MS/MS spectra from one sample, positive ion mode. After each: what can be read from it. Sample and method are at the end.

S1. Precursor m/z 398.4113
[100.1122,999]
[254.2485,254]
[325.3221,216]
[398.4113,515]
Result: Ion formula C24H52N3O+; adduct and structure open. Estimated probability 0.96. RT = 8.1 min.
Ranked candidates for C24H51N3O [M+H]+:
  N,N-bis[2-(diethylamino)ethyl]dodecanamide, CCCCCCCCCCCC(=O)N(CCN(CC)CC)CCN(CC)CC 19%
  other 81%
Peaks:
  m/z 100.1122 C6H14N+
  m/z 254.2485 C16H32NO+
  m/z 325.3221 C20H41N2O+ (C4H11N lost)
  m/z 398.4113 precursor

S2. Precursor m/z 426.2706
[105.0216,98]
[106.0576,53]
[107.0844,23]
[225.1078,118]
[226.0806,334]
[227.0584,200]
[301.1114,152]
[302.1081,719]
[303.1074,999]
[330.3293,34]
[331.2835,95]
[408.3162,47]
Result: Unknown. RT = 8.6 min

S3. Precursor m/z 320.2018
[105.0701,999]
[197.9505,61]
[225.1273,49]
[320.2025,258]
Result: Likely formula C22H22O ([M+NH4]+, ion C22H26NO+). Estimated probability 0.95. RT = 7.6 min.
Ranked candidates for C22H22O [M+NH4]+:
  3,4-bis(1-phenylethyl)phenol, CC(c1ccccc1)c1ccc(O)cc1C(C)c1ccccc1 16%
  3,5-bis(1-phenylethyl)phenol, CC(c1ccccc1)c1cc(O)cc(C(C)c2ccccc2)c1 6%
  other 78%
Peaks:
  m/z 105.0701 C8H9+
  m/z 225.1273 C16H17O+ (C6H9N lost)
  m/z 320.2025 precursor

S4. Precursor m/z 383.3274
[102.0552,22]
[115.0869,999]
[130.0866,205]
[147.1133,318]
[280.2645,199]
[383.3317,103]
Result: Likely formula C22H42N2O3 ([M+H]+, ion C22H43N2O3+). Estimated probability 0.72. RT = 8.7 min.
Peaks:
  m/z 115.0869 C5H11N2O+
  m/z 130.0866 C6H12NO2+
  m/z 147.1133 C6H15N2O2+
  m/z 280.2645 C18H34NO+
  m/z 383.3317 precursor

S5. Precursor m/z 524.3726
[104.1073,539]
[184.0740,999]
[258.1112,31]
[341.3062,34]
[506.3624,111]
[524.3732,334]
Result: Level 3: LPC 18:0 | C26H54NO7P | [M+H]+. RT = 9.3 min.
Peaks:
  m/z 104.1073 C5H14NO+
  m/z 184.0740 C5H15NO4P+
  m/z 506.3624 C26H53NO6P+ (H2O lost)
  m/z 524.3732 precursor

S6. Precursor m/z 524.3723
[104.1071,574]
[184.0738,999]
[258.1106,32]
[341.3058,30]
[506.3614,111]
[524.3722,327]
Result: LPC 18:0, C26H54NO7P, [M+H]+; lysophosphatidylcholine by its class-specific fragments. RT = 9.5 min.
Peaks:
  m/z 104.1071 C5H14NO+
  m/z 184.0738 C5H15NO4P+
  m/z 506.3614 C26H53NO6P+ (H2O lost)
  m/z 524.3722 precursor

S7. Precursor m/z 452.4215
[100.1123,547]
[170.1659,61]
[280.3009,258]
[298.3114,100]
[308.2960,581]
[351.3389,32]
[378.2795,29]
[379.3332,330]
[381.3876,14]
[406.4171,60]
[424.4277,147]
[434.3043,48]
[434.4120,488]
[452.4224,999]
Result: Ion formula C27H54N3O2+; adduct and structure open. Estimated probability 0.98. RT = 9.5 min.
Peaks:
  m/z 100.1123 C6H14N+
  m/z 170.1659 C9H20N3+
  m/z 280.3009 C19H38N+
  m/z 298.3114 C19H40NO+
  m/z 308.2960 C20H38NO+
  m/z 351.3389 C22H43N2O+
  m/z 379.3332 C23H43N2O2+ (C4H11N lost)
  m/z 406.4171 C26H52N3+ (CH2O2 lost)
  m/z 424.4277 C26H54N3O+ (CO lost)
  m/z 434.4120 C27H52N3O+ (H2O lost)
  m/z 452.4224 precursor

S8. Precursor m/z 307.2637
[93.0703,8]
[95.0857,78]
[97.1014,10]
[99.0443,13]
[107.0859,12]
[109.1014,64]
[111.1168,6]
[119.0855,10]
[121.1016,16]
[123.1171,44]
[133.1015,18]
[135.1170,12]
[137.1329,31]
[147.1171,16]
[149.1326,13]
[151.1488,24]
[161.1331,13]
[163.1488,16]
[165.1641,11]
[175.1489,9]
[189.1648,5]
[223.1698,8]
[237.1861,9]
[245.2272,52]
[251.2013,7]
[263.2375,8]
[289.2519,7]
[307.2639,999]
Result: Ion formula C20H35O2+; adduct and structure open. Estimated probability 1.00. RT = 9.4 min.
Peaks:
  m/z 93.0703 C7H9+
  m/z 95.0857 C7H11+
  m/z 97.1014 C7H13+
  m/z 99.0443 C5H7O2+
  m/z 107.0859 C8H11+
  m/z 109.1014 C8H13+
  m/z 111.1168 C8H15+
  m/z 119.0855 C9H11+
  m/z 121.1016 C9H13+
  m/z 123.1171 C9H15+
  m/z 133.1015 C10H13+
  m/z 135.1170 C10H15+
  m/z 137.1329 C10H17+
  m/z 147.1171 C11H15+
  m/z 149.1326 C11H17+
  m/z 151.1488 C11H19+
  m/z 161.1331 C12H17+
  m/z 163.1488 C12H19+
  m/z 165.1641 C12H21+
  m/z 175.1489 C13H19+
  m/z 189.1648 C14H21+
  m/z 223.1698 C14H23O2+ (C6H12 lost)
  m/z 237.1861 C15H25O2+ (C5H10 lost)
  m/z 245.2272 C18H29+ (C2H6O2 lost)
  m/z 251.2013 C16H27O2+ (C4H8 lost)
  m/z 263.2375 C18H31O+ (C2H4O lost)
  m/z 307.2639 precursor

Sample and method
Organism: Homo sapiens
Acquired on: LTQ Orbitrap Velos
Preparation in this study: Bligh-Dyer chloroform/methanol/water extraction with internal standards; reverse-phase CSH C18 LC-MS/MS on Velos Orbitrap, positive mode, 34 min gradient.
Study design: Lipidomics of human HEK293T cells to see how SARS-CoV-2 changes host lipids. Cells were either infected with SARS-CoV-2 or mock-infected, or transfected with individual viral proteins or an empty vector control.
Run details: material: cells; treatment: SARS-CoV-2 infection (USA-WA1/2020); strain: HEK293T-ACE2
Title: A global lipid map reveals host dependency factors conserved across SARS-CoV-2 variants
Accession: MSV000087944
